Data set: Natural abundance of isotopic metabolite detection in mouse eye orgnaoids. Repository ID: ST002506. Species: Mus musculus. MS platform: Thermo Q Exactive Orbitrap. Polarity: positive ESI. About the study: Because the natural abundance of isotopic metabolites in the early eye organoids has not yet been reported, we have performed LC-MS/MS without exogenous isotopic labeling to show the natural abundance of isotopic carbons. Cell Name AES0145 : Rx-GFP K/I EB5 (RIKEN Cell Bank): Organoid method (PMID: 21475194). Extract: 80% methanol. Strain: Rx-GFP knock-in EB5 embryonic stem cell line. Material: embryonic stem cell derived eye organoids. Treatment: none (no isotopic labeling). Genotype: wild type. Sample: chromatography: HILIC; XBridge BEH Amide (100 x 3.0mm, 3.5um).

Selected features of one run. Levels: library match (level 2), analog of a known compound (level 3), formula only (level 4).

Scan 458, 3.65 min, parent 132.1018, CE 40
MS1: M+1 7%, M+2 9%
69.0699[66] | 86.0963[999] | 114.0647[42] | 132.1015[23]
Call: Likely formula C6H13NO2 ([M+H]+, ion C6H14NO2+). Class: Carboxylic acids and derivatives.
Structure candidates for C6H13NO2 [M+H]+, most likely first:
Isoleucine, CCC(C)C(N)C(=O)O, p=0.22
Leucine, CC(C)CC(N)C(=O)O, p=0.12
Norleucine, CCCCC(N)C(=O)O, p=0.04
something else, p=0.62
Peaks:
m/z 69.0699 C5H9+
m/z 86.0963 C5H12N+
m/z 132.1015 C6H14NO2+ precursor

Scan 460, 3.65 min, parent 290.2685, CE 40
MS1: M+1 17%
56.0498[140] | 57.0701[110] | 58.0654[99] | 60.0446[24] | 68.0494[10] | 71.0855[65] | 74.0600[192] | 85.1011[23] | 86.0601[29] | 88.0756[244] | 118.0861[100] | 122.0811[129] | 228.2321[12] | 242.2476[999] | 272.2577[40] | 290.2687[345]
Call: Ion formula C16H36NO3+; adduct and structure open. Class: Organonitrogen compounds.
Peaks:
m/z 56.0498 C3H6N+
m/z 57.0701 C4H9+
m/z 58.0654 C3H8N+
m/z 71.0855 C5H11+
m/z 74.0600 C3H8NO+
m/z 88.0756 C4H10NO+
m/z 118.0861 C5H12NO2+
m/z 122.0811 C4H12NO3+
m/z 242.2476 C15H32NO+
m/z 272.2577 C16H34NO2+
m/z 290.2687 C16H36NO3+ precursor

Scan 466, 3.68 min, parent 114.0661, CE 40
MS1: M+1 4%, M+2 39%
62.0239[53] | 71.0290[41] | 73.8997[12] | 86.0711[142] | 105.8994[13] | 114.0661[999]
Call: Likely formula C4H7N3O ([M+H]+, ion C4H8N3O+).
Structure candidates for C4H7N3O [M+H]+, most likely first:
Creatinine, CN1CC(=O)NC1=N, p=0.30
Cc1[nH]c(N)nc1O (in silico), p=0.08
something else, p=0.62
Peaks:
m/z 86.0711 C3H8N3+
m/z 114.0661 C4H8N3O+ precursor

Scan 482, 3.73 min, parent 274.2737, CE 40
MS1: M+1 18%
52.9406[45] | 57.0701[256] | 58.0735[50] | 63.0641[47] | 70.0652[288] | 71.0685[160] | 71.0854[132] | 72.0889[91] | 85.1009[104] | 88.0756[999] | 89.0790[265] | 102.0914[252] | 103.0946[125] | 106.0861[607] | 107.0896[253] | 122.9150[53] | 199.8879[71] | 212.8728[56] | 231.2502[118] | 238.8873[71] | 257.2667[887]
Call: Ion formula C16H36NO2+; adduct and structure open.
Peaks:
m/z 57.0701 C4H9+
m/z 71.0854 C5H11+
m/z 85.1009 C6H13+

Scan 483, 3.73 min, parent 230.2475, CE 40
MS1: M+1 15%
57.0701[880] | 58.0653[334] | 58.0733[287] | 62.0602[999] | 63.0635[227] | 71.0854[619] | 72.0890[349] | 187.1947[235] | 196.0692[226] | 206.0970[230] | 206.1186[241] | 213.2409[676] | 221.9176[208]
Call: Ion formula C14H32NO+; adduct and structure open.
Peaks:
m/z 57.0701 C4H9+
m/z 58.0653 C3H8N+
m/z 62.0602 C2H8NO+
m/z 71.0854 C5H11+

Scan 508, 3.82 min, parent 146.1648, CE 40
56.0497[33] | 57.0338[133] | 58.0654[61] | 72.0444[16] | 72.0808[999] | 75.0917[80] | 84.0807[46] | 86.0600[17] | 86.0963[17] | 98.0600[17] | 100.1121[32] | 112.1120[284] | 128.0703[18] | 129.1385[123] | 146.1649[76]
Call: Level 2: spermidine | C7H19N3 | [M+H]+ | NCCCCNCCCN. Belongs to Organic nitrogen compounds > Organonitrogen compounds.
Peaks:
m/z 58.0654 C3H8N+
m/z 72.0808 C4H10N+ (*CCCCN)
m/z 75.0917 C3H11N2+
m/z 129.1385 C7H17N2+
m/z 146.1649 C7H20N3+ precursor

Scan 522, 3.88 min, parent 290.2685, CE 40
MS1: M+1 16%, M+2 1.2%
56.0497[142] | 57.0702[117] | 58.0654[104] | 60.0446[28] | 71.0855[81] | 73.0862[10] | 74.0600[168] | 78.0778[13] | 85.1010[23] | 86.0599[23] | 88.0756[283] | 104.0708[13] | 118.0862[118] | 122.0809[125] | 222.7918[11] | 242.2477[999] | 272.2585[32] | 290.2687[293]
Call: Ion formula C16H36NO3+; adduct and structure open. Class: Organonitrogen compounds.
Peaks:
m/z 56.0497 C3H6N+
m/z 57.0702 C4H9+
m/z 58.0654 C3H8N+
m/z 71.0855 C5H11+
m/z 74.0600 C3H8NO+
m/z 88.0756 C4H10NO+
m/z 118.0862 C5H12NO2+
m/z 122.0809 C4H12NO3+
m/z 242.2477 C15H32NO+
m/z 290.2687 C16H36NO3+ precursor

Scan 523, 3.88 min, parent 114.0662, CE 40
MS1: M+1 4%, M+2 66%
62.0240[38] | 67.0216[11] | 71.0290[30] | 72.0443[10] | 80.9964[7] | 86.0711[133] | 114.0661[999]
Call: Likely formula C4H7N3O ([M+H]+, ion C4H8N3O+).
Structure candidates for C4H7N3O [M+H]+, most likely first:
Creatinine, CN1CC(=O)NC1=N, p=0.30
Cc1[nH]c(N)nc1O (in silico), p=0.08
something else, p=0.62
Peaks:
m/z 72.0443 C3H6NO+
m/z 86.0711 C3H8N3+
m/z 114.0661 C4H8N3O+ precursor

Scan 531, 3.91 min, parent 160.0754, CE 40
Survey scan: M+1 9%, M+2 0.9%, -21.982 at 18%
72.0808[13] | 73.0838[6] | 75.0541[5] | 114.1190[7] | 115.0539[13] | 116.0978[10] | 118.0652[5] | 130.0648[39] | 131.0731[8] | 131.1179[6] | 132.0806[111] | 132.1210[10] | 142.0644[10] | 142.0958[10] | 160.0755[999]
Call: Likely formula C10H9NO ([M+H]+, ion C10H10NO+). Class: Indoles and derivatives.
Structure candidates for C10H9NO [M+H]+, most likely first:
Indole-3-acetaldehyde, O=CCc1c[nH]c2ccccc12, p=0.34
something else, p=0.66
Peaks:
m/z 115.0539 C9H7+
m/z 118.0652 C8H8N+
m/z 130.0648 C9H8N+
m/z 132.0806 C9H10N+
m/z 142.0644 C10H8N+
m/z 160.0755 C10H10NO+ precursor

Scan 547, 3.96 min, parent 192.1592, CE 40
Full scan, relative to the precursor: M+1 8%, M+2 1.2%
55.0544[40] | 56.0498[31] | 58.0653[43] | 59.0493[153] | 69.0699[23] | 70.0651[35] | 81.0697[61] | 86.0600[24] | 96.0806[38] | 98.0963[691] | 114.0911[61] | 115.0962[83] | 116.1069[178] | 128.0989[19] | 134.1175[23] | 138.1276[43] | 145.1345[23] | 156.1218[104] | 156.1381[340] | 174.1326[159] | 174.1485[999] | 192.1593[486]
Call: Triisopropanolamine, C9H21NO3, [M+H]+, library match (level 2). SMILES CC(O)CN(CC(C)O)CC(C)O.
Peaks:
m/z 59.0493 C3H7O+
m/z 81.0697 C6H9+
m/z 96.0806 C6H10N+
m/z 98.0963 C6H12N+
m/z 114.0911 C6H12NO+
m/z 116.1069 C6H14NO+
m/z 138.1276 C9H16N+
m/z 156.1381 C9H18NO+
m/z 174.1485 C9H20NO2+
m/z 192.1593 C9H22NO3+ precursor

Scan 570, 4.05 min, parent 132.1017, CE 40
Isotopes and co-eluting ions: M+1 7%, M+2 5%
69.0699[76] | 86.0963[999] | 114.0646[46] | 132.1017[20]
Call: Likely formula C6H13NO2 ([M+H]+, ion C6H14NO2+). Class: Carboxylic acids and derivatives.
Structure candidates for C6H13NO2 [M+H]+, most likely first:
Isoleucine, CCC(C)C(N)C(=O)O, p=0.22
Leucine, CC(C)CC(N)C(=O)O, p=0.12
Norleucine, CCCCC(N)C(=O)O, p=0.04
something else, p=0.62
Peaks:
m/z 69.0699 C5H9+
m/z 86.0963 C5H12N+
m/z 132.1017 C6H14NO2+ precursor

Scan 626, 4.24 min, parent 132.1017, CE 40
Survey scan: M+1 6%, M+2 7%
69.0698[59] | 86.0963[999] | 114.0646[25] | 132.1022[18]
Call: Likely formula C6H13NO2 ([M+H]+, ion C6H14NO2+). Class: Carboxylic acids and derivatives.
Structure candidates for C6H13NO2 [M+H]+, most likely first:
Isoleucine, CCC(C)C(N)C(=O)O, p=0.22
Leucine, CC(C)CC(N)C(=O)O, p=0.12
Norleucine, CCCCC(N)C(=O)O, p=0.04
something else, p=0.62
Peaks:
m/z 69.0698 C5H9+
m/z 86.0963 C5H12N+
m/z 132.1022 C6H14NO2+ precursor
